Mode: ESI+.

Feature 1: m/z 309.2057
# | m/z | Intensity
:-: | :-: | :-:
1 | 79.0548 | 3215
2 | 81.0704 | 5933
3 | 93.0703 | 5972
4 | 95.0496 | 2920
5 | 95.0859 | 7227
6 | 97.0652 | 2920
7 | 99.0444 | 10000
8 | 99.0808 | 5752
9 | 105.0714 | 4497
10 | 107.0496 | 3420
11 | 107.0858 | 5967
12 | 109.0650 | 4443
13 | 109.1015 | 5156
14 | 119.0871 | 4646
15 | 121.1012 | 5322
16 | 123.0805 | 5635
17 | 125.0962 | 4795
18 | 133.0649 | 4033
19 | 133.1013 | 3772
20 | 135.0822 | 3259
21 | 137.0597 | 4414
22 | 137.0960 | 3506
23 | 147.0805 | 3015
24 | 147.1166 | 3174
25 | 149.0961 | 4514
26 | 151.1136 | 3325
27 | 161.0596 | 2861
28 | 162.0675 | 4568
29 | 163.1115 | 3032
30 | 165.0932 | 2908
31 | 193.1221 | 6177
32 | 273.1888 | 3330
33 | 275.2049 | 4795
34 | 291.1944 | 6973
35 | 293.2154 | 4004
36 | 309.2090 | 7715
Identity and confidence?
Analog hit: FA 18:3;O2 | [M+H-H2O]+ | delta +15.9949 | +O. 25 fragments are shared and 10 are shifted. That gives C18H29O4+. The link is tentative. It comes off at 4.3 min.
Peaks:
- 309.2090 C18H29O4+ (precursor)
- 291.1944 C18H27O3+ (loss of H2O)
- 193.1221 C12H17O2+
- 163.1115 C11H15O+
- 149.0961 C10H13O+
- 147.1166 C11H15+
- 147.0805 C10H11O+
- 137.0960 C9H13O+
- 137.0597 C8H9O2+
- 133.0649 C9H9O+
- 125.0962 C8H13O+
- 123.0805 C8H11O+
- 121.1012 C9H13+
- 109.1015 C8H13+
- 109.0650 C7H9O+
- 107.0858 C8H11+
- 107.0496 C7H7O+
- 99.0808 C6H11O+
- 99.0444 C5H7O2+
- 97.0652 C6H9O+
- 95.0859 C7H11+
- 95.0496 C6H7O+
- 93.0703 C7H9+
- 81.0704 C6H9+
- 79.0548 C6H7+

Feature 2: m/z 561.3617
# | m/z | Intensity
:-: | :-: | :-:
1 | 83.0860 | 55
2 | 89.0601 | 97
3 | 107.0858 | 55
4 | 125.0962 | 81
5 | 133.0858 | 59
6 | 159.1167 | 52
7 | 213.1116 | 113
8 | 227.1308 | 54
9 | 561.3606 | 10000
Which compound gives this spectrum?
Likely formula C27H54O10 ([M+Na]+, ion C27H54NaO10+). This ion alone may not settle the call. It comes off at 4.4 min.
Peaks:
- 561.3606 C27H54NaO10+ (precursor)
- 213.1116 C11H17O4+
- 159.1167 C12H15+
- 125.0962 C8H13O+
- 107.0858 C8H11+
- 89.0601 C4H9O2+
- 83.0860 C6H11+

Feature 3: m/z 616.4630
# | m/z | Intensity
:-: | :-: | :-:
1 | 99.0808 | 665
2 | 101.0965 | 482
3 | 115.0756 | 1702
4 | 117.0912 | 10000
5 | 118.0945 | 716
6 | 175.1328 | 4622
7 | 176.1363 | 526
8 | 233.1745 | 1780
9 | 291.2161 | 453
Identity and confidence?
PPG (10), CC(O)COC(C)COC(C)COC(C)COC(C)COC(C)COC(C)COC(C)COC(C)COC(C)CO or a close isomer (C30H62O11, [M+NH4]+). Class: Organooxygen compounds. It comes off at 4.5 min.
Possible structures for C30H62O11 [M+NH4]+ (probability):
- 48% PPG (10), CC(O)COC(C)COC(C)COC(C)COC(C)COC(C)COC(C)COC(C)COC(C)COC(C)CO
- 10% CC(O)COC(C)COC(C)COC(C)COC(C)COCC(C)OCC(C)OCC(C)OCC(C)OCC(C)O
- 42% none of these
Peaks:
- 291.2161 C15H31O5+
- 233.1745 C12H25O4+
- 175.1328 C9H19O3+
- 117.0912 C6H13O2+
- 115.0756 C6H11O2+
- 101.0965 C6H13O+
- 99.0808 C6H11O+

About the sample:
Source given for the study: drinking fountain
Acquired on: Q Exactive
Preparation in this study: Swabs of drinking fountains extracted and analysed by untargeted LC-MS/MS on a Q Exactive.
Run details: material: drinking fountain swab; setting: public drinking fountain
Project: Wide MS Course Human Habitat Group 5
